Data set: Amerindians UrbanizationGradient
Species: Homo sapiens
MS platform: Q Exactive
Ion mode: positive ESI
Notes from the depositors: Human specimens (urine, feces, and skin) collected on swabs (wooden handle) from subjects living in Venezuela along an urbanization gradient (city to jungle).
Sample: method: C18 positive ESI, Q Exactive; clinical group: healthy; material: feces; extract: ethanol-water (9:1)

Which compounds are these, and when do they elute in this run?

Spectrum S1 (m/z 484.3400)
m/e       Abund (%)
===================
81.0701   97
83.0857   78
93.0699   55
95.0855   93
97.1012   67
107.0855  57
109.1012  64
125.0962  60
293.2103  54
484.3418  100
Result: Fragment formulas: 97.1012 C7H13+, 95.0855 C7H11+, 83.0857 C6H11+, 81.0701 C6H9+. The ion is C30H46NO4+. Retention time: 5.3 min.

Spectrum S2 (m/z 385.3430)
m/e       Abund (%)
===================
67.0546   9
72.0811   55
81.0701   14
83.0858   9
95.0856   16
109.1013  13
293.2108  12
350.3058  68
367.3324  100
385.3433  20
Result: Peaks explained: 367.3324 C22H43N2O2+, 350.3058 C22H40NO2+, 109.1013 C8H13+, 95.0856 C7H11+, 81.0701 C6H9+, 72.0811 C4H10N+. C22H45N2O3+; most likely C22H44N2O3 as [M+H]+. No structure assigned. Retention time: 4.3 min.

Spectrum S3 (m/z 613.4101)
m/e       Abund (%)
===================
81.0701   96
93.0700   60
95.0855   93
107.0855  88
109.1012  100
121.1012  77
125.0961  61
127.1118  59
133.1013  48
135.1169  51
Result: Tentative composition C37H57O7+. This ion alone may not settle the call. Retention time: 5.3 min.

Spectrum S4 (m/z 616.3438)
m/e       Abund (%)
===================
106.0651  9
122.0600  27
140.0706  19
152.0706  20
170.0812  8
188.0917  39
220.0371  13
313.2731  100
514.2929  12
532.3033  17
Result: Assigned ions: 532.3033 C26H47NO8P+, 313.2731 C19H37O3+, 188.0917 C8H14NO4+, 152.0706 C8H10NO2+, 140.0706 C7H10NO2+, 122.0600 C7H8NO+. C27H55NO12P+; most likely C27H54NO12P as [M+H]+. No structure assigned. Class: Glycerophospholipids. Retention time: 5.0 min.
Chance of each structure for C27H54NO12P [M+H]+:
- CCCCCCCCCCCCCCCC(=O)OCC(O)COP(=O)(O)OCCNCC1(O)OCC(O)C(O)C1O: 24%
- CCCCCCCCCCCCCCCC(=O)OC(CO)COP(=O)(O)OCCNCC1(O)OCC(O)C(O)C1O: 9%
- not listed: 67%

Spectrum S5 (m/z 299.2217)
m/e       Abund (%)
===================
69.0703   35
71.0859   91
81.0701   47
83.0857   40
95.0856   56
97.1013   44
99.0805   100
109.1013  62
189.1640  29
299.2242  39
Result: Fragment formulas: 109.1013 C8H13+, 99.0805 C6H11O+, 95.0856 C7H11+, 71.0859 C5H11+. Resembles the [M+H]+ spectrum of FA 18:2;O (m/z 297.2424); the precursor differs by +O -CH2. (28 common, 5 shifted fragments) Ion C17H31O4+, neutral C17H30O4. The formula is firmer than the structure. Retention time: 4.6 min.

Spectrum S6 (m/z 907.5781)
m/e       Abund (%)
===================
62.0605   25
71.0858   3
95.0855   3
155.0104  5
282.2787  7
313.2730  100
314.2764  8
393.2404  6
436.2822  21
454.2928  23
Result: Main product ions: 454.2928 C21H45NO7P+, 436.2822 C21H43NO6P+, 313.2730 C19H37O3+, 62.0605 C2H8NO+. The ion is C42H89N2O14P2+. Class: Glycerophospholipids. Retention time: 5.1 min.

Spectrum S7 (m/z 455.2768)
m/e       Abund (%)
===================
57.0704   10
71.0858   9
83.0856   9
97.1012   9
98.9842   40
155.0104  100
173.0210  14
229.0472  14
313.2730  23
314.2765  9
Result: Fragments: 313.2730 C19H37O3+, 229.0472 C6H14O7P+, 173.0210 C3H10O6P+, 155.0104 C3H8O5P+, 98.9842 H4O4P+, 57.0704 C4H9+. C21H44O8P+; most likely C21H43O8P as [M+H]+. No structure assigned. Class: Glycerophospholipids. Retention time: 5.0 min.

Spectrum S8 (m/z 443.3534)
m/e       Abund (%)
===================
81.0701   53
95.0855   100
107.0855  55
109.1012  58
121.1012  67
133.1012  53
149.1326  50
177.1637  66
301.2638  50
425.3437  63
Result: Peaks explained: 425.3437 C29H45O2+, 177.1637 C13H21+, 95.0855 C7H11+. C29H47O3+; most likely C29H46O3 as [M+H]+. No structure assigned. Retention time: 4.9 min.

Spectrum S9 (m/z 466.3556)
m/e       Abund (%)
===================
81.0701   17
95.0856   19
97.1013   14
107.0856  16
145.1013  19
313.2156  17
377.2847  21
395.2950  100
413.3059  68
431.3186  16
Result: C27H48NO5+; most likely C27H44O5 as [M+NH4]+. No structure assigned. Class: Steroids and steroid derivatives. Retention time: 4.8 min.
Chance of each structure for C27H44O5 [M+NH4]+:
- 3alpha,12alpha-Dihydroxy-7-oxo-5beta-cholestan-26-oic acid, CC(CCCC(C)C1CCC2C3C(=O)CC4CC(O)CCC4(C)C3CC(O)C12C)C(=O)O: 15%
- CC1(C)CCC(C(C)(O)C2CCC3(O)C4=CCC5CC(O)C(O)CC5(C)C4CCC23C)O1: 4%
- not listed: 81%

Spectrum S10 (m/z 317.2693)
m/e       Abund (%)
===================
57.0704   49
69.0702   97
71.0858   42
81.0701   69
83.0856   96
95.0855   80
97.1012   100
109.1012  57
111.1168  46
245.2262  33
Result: Assigned ions: 97.1012 C7H13+, 95.0855 C7H11+, 83.0856 C6H11+, 69.0702 C5H9+. C18H36O4, [M+H]+: 9,10-Dihydroxystearic acid or an isomer (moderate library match). CCCCCCCCC(O)C(O)CCCCCCCC(=O)O The spectrum does not place double bonds or branches. Retention time: 5.0 min.

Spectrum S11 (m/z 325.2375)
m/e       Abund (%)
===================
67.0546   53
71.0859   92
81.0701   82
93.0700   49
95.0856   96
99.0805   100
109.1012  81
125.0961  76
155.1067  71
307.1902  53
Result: Peaks explained: 99.0805 C6H11O+, 95.0856 C7H11+. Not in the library, but it fragments like FA 18:3;O offset by +30.0106 = +CH2O. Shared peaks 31, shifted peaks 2. That gives C19H32O4 ([M+H]+). Treat the relationship as a lead only. Retention time: 4.9 min.

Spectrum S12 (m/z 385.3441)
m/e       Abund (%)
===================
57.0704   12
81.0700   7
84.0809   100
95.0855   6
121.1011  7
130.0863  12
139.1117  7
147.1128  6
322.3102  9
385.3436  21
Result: Tentative: Lys-C16:0 (C22H44N2O3, [M+H]+), CCCCCCCCCCCCCCCC(=O)NC(CCCCN)C(=O)O, or a close isomer. Could also be CCCCCCCCCCCCCCCC(=O)NCCCCC(N)C(=O)O. Belongs to Organic acids and derivatives / Carboxylic acids and derivatives. Retention time: 5.1 min.

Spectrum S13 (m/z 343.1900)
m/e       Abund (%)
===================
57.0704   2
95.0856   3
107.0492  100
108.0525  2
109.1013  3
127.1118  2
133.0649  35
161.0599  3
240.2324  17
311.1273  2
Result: Assigned ions: 133.0649 C9H9O+, 107.0492 C7H7O+, 95.0856 C7H11+. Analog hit: 1,7-bis(4-hydroxyphenyl)heptan-3-one | O=C(CCCCc1ccc(O)cc1)CCc1ccc(O)cc1 | [M+H]+ | delta +44.0262 | +C2H4O. 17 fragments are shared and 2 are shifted. That gives C21H26O4 ([M+H]+). The scaffold is a hypothesis. Retention time: 4.3 min.

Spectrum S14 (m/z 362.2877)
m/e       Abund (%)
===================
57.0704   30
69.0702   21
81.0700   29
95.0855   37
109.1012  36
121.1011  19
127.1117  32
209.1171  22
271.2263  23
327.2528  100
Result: Main product ions: 327.2528 C19H35O4+, 127.1117 C8H15O+, 109.1012 C8H13+, 95.0855 C7H11+. C19H40NO5+; most likely C19H36O5 as [M+NH4]+. No structure assigned. Retention time: 5.1 min.

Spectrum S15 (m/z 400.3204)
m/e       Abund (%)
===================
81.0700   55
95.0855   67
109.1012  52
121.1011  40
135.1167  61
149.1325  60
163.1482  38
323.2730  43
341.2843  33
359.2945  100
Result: Assigned ions: 359.2945 C24H39O2+, 95.0855 C7H11+. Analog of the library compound (CC(CCC(=O)O)C1CCC2C3CCC4CC(NCC(=O)O)CCC4(C)C3CCC12C); mass difference -34.0055, -H2O2. 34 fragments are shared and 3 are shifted. That gives C26H41NO2 ([M+H]+). Probably H2O2 fewer; the site is not known. The link is tentative. Retention time: 5.4 min.

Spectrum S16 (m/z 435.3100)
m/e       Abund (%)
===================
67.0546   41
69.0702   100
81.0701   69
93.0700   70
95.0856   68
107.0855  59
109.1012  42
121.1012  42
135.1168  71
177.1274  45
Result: Assigned ions: 93.0700 C7H9+, 81.0701 C6H9+, 69.0702 C5H9+. The ion is C26H43O5+. Retention time: 5.0 min.

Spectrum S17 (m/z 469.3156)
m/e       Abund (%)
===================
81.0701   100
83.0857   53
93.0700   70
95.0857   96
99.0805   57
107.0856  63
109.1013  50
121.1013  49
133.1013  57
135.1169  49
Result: The ion is C26H45O7+. This ion alone may not settle the call. Retention time: 4.5 min.

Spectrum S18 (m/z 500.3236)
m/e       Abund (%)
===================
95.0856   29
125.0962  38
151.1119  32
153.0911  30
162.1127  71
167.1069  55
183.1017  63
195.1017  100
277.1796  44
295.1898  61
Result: Main product ions: 195.1017 C11H15O3+, 183.1017 C10H15O3+, 162.1127 C7H16NO3+. The ion is C26H46NO8+. Retention time: 4.8 min.
